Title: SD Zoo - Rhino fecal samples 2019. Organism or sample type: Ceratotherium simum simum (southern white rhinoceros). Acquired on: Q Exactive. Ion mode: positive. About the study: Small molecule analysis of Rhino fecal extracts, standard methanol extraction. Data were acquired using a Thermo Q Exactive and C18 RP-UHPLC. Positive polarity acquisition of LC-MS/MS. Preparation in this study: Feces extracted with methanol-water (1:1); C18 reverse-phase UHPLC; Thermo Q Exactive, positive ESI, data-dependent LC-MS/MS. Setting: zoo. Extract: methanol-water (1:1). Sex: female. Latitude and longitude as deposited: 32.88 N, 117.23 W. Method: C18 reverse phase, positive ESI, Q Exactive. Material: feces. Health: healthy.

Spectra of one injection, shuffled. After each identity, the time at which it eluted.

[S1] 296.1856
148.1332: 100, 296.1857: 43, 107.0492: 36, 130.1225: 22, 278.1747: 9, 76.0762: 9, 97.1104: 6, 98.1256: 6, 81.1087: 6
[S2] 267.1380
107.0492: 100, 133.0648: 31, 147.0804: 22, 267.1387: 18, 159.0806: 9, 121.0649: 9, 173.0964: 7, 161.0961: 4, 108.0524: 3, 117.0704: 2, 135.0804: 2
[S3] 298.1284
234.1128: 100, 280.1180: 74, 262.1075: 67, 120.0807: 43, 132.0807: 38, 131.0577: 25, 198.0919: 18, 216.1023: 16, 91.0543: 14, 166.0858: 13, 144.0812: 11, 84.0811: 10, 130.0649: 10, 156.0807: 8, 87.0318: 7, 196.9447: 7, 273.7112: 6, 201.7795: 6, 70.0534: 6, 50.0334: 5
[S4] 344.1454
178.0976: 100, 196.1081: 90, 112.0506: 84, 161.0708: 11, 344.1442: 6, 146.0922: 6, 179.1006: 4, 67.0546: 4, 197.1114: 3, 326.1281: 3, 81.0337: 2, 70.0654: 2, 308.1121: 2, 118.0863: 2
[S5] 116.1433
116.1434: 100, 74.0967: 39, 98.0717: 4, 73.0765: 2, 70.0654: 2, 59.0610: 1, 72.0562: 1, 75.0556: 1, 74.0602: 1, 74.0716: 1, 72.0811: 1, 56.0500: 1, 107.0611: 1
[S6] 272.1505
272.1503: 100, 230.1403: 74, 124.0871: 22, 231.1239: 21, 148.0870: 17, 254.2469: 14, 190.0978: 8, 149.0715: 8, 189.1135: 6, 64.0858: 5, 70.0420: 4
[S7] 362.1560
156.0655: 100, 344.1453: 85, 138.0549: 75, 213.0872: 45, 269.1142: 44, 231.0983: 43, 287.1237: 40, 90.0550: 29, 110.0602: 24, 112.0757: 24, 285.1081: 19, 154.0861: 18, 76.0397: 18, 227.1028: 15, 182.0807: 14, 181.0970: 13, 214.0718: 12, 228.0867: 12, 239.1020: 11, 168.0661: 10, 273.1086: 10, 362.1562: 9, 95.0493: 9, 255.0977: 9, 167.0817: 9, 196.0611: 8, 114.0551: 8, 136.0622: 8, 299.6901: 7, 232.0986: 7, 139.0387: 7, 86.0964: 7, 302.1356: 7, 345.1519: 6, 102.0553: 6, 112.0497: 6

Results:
S1 (296.1856): C16H26NO4+; most likely C16H25NO4 as [M+H]+. No structure assigned. Likely class: Phenols. RT 2.6 min.
Assigned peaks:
- 76.0762: C3H10NO+
- 107.0492: C7H7O+
- 130.1225: C7H16NO+
- 148.1332: C7H18NO2+
- 278.1747: C16H24NO3+
- 296.1857: precursor
S2 (267.1380): The ion is C18H19O2+. RT 3.7 min.
Assigned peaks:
- 107.0492: C7H7O+
- 121.0649: C8H9O+
- 133.0648: C9H9O+
- 147.0804: C10H11O+
- 159.0806: C11H11O+
- 173.0964: C12H13O+
- 267.1387: precursor
S3 (298.1284): C14H20NO6+; most likely C14H19NO6 as [M+H]+. No structure assigned. Likely class: Carboxylic acids and derivatives. RT 0.5 min.
Candidates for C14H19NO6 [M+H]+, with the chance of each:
- O=C(O)C(Cc1ccccc1)NCC1(O)OCC(O)C1O: 0.24
- O=C(O)C(Cc1ccccc1)NCC(=O)C(O)C(O)CO: 0.19
- none of these: 0.57
Assigned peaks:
- 84.0811: C5H10N+
- 91.0543: C7H7+
- 120.0807: C8H10N+
- 130.0649: C9H8N+
- 132.0807: C9H10N+
- 144.0812: C10H10N+
- 156.0807: C11H10N+
- 166.0858: C9H12NO2+
- 198.0919: C13H12NO+
- 216.1023: C13H14NO2+
- 234.1128: C13H16NO3+
- 262.1075: C14H16NO4+
- 280.1180: C14H18NO5+
S4 (344.1454): The ion is C14H22N3O7+. Another ion of the same compound would help confirm this. RT 0.4 min.
Assigned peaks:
- 67.0546: C5H7+
- 112.0506: C4H6N3O+
- 146.0922: C5H12N3O2+
- 161.0708: C9H9N2O+
- 178.0976: C9H12N3O+
- 196.1081: C9H14N3O2+
- 344.1442: precursor
S5 (116.1433): C7H18N+; most likely C7H17N as [M+H]+. No structure assigned. Likely class: Organonitrogen compounds. Confidence 0.91. RT 11.8 min.
Assigned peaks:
- 74.0967: C4H12N+
- 116.1434: precursor
S6 (272.1505): The ion is C14H18N5O+. Another ion of the same compound would help confirm this. RT 11.8 min.
Assigned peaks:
- 124.0871: C6H10N3+
- 148.0870: C8H10N3+
- 149.0715: C8H9N2O+
- 189.1135: C10H13N4+
- 190.0978: C10H12N3O+
- 230.1403: C12H16N5+
- 231.1239: C12H15N4O+
- 272.1503: precursor
S7 (362.1560): C14H24N3O8+; most likely C14H23N3O8 as [M+H]+. No structure assigned. Confidence 0.96. RT 0.4 min.
Assigned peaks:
- 76.0397: C2H6NO2+
- 86.0964: C5H12N+
- 90.0550: C3H8NO2+
- 95.0493: C6H7O+
- 102.0553: C4H8NO2+
- 110.0602: C6H8NO+
- 112.0497: C4H6N3O+
- 112.0757: C6H10NO+
- 114.0551: C5H8NO2+
- 138.0549: C7H8NO2+
- 139.0387: C7H7O3+
- 154.0861: C8H12NO2+
- 156.0655: C7H10NO3+
- 167.0817: C8H11N2O2+
- 168.0661: C8H10NO3+
- 181.0970: C9H13N2O2+
- 182.0807: C9H12NO3+
- 196.0611: C9H10NO4+
- 213.0872: C9H13N2O4+
- 214.0718: C9H12NO5+
- 227.1028: C10H15N2O4+
- 228.0867: C10H14NO5+
- 231.0983: C9H15N2O5+
- 239.1020: C11H15N2O4+
- 255.0977: C11H15N2O5+
- 269.1142: C12H17N2O5+
- 273.1086: C11H17N2O6+
- 285.1081: C12H17N2O6+
- 287.1237: C12H19N2O6+
- 302.1356: C12H20N3O6+
- 344.1453: C14H22N3O7+
- 362.1562: precursor
